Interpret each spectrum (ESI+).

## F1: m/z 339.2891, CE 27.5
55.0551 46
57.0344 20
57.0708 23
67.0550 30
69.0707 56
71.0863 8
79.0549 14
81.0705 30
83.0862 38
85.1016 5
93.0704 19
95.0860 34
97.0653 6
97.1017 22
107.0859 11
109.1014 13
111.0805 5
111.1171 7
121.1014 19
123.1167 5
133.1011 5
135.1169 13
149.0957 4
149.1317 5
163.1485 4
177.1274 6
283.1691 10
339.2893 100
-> C21H39O3+; most likely C21H40O4 as [M+H-H2O]+. No structure assigned. Likely class: Glycerolipids.
Peak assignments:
  339.2893 C21H39O3+ precursor
  177.1274 C12H17O+
  163.1485 C12H19+
  149.1317 C11H17+
  149.0957 C10H13O+
  135.1169 C10H15+
  133.1011 C10H13+
  123.1167 C9H15+
  121.1014 C9H13+
  111.1171 C8H15+
  111.0805 C7H11O+
  109.1014 C8H13+
  107.0859 C8H11+
  97.1017 C7H13+
  97.0653 C6H9O+
  95.0860 C7H11+
  93.0704 C7H9+
  85.1016 C6H13+
  83.0862 C6H11+
  81.0705 C6H9+
  79.0549 C6H7+
  71.0863 C5H11+
  69.0707 C5H9+
  67.0550 C5H7+
  57.0708 C4H9+
  57.0344 C3H5O+
  55.0551 C4H7+

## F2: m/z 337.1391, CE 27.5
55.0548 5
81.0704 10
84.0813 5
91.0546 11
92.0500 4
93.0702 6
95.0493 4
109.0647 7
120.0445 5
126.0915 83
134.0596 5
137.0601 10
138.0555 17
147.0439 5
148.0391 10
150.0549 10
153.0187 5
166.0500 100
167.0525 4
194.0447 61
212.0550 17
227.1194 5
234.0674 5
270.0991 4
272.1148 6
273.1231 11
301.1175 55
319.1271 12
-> Ion formula C16H21N2O6+; adduct and structure open.
Peak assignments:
  301.1175 C16H17N2O4+ loss of 2 H2O
  273.1231 C15H17N2O3+ loss of CH2O2 + H2O
  212.0550 C9H10NO5+
  194.0447 C9H8NO4+
  166.0500 C8H8NO3+
  153.0187 C7H5O4+
  150.0549 C8H8NO2+
  148.0391 C8H6NO2+
  147.0439 C9H7O2+
  138.0555 C7H8NO2+
  137.0601 C8H9O2+
  134.0596 C8H8NO+
  126.0915 C7H12NO+
  120.0445 C7H6NO+
  109.0647 C7H9O+
  95.0493 C6H7O+
  93.0702 C7H9+
  92.0500 C6H6N+
  91.0546 C7H7+
  84.0813 C5H10N+
  81.0704 C6H9+
  55.0548 C4H7+

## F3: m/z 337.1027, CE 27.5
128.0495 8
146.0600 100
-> Formula only (level 4): ion C15H17N2O7+; adduct uncertain.
Peak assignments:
  146.0600 C9H8NO+
  128.0495 C9H6N+

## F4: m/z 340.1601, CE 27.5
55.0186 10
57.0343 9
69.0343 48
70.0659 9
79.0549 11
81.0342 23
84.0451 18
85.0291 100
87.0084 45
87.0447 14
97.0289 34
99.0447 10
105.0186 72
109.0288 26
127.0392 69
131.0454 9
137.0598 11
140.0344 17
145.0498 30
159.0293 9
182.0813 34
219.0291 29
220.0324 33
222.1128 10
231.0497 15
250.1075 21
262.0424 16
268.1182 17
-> Ion formula C13H26NO9+; adduct and structure open.
Peak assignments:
  268.1182 C13H18NO5+ loss of H8O4
  250.1075 C13H16NO4+ loss of H10O5
  222.1128 C12H16NO3+
  182.0813 C9H12NO3+
  159.0293 C6H7O5+
  145.0498 C6H9O4+
  137.0598 C8H9O2+
  127.0392 C6H7O3+
  109.0288 C6H5O2+
  105.0186 C3H5O4+
  99.0447 C5H7O2+
  97.0289 C5H5O2+
  87.0447 C4H7O2+
  87.0084 C3H3O3+
  85.0291 C4H5O2+
  81.0342 C5H5O+
  79.0549 C6H7+
  69.0343 C4H5O+
  57.0343 C3H5O+
  55.0186 C3H3O+

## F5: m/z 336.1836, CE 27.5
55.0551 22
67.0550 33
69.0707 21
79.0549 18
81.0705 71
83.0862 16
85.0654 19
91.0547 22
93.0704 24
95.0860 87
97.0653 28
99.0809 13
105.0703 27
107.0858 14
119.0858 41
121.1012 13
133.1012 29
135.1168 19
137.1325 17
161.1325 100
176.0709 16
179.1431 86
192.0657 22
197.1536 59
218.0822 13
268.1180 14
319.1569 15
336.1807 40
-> C15H30NO5S+; most likely C15H29NO5S as [M+H]+. No structure assigned.
Peak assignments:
  336.1807 C15H30NO5S+ precursor
  319.1569 C15H27O5S+ loss of NH3
  197.1536 C12H21O2+
  179.1431 C12H19O+
  176.0709 C10H10NO2+
  161.1325 C12H17+
  137.1325 C10H17+
  135.1168 C10H15+
  133.1012 C10H13+
  121.1012 C9H13+
  119.0858 C9H11+
  107.0858 C8H11+
  105.0703 C8H9+
  99.0809 C6H11O+
  97.0653 C6H9O+
  95.0860 C7H11+
  93.0704 C7H9+
  91.0547 C7H7+
  85.0654 C5H9O+
  83.0862 C6H11+
  81.0705 C6H9+
  79.0549 C6H7+
  69.0707 C5H9+
  67.0550 C5H7+
  55.0551 C4H7+

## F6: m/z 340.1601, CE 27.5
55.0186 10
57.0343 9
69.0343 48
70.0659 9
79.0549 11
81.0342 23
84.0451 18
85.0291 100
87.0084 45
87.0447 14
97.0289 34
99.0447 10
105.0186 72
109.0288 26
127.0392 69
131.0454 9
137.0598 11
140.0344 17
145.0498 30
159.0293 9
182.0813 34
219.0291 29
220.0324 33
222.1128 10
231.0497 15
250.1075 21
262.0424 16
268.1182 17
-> Ion formula C13H26NO9+; adduct and structure open.
Peak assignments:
  268.1182 C13H18NO5+ loss of H8O4
  250.1075 C13H16NO4+ loss of H10O5
  222.1128 C12H16NO3+
  182.0813 C9H12NO3+
  159.0293 C6H7O5+
  145.0498 C6H9O4+
  137.0598 C8H9O2+
  127.0392 C6H7O3+
  109.0288 C6H5O2+
  105.0186 C3H5O4+
  99.0447 C5H7O2+
  97.0289 C5H5O2+
  87.0447 C4H7O2+
  87.0084 C3H3O3+
  85.0291 C4H5O2+
  81.0342 C5H5O+
  79.0549 C6H7+
  69.0343 C4H5O+
  57.0343 C3H5O+
  55.0186 C3H3O+

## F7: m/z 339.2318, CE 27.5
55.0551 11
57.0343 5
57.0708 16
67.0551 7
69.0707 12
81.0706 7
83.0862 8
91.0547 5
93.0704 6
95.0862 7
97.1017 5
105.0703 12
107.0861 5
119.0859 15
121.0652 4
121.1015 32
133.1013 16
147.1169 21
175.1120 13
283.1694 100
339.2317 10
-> Ion formula C23H31O2+; adduct and structure open.
Peak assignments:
  339.2317 C23H31O2+ precursor
  283.1694 C19H23O2+ loss of C4H8
  175.1120 C12H15O+
  147.1169 C11H15+
  133.1013 C10H13+
  121.1015 C9H13+
  121.0652 C8H9O+
  119.0859 C9H11+
  107.0861 C8H11+
  105.0703 C8H9+
  97.1017 C7H13+
  95.0862 C7H11+
  93.0704 C7H9+
  91.0547 C7H7+
  83.0862 C6H11+
  81.0706 C6H9+
  69.0707 C5H9+
  67.0551 C5H7+
  57.0708 C4H9+
  57.0343 C3H5O+
  55.0551 C4H7+

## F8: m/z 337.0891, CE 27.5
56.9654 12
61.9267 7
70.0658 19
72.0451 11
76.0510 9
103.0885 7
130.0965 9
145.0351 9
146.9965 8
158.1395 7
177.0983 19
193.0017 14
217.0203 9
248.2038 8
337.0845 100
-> No confident match or formula.

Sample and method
Study organism: Sesbania cannabina
Mass spectrometer: Q Exactive
Dataset: Reference metabolome of Sesbania cannabina, several tissues, redundant spectra removed
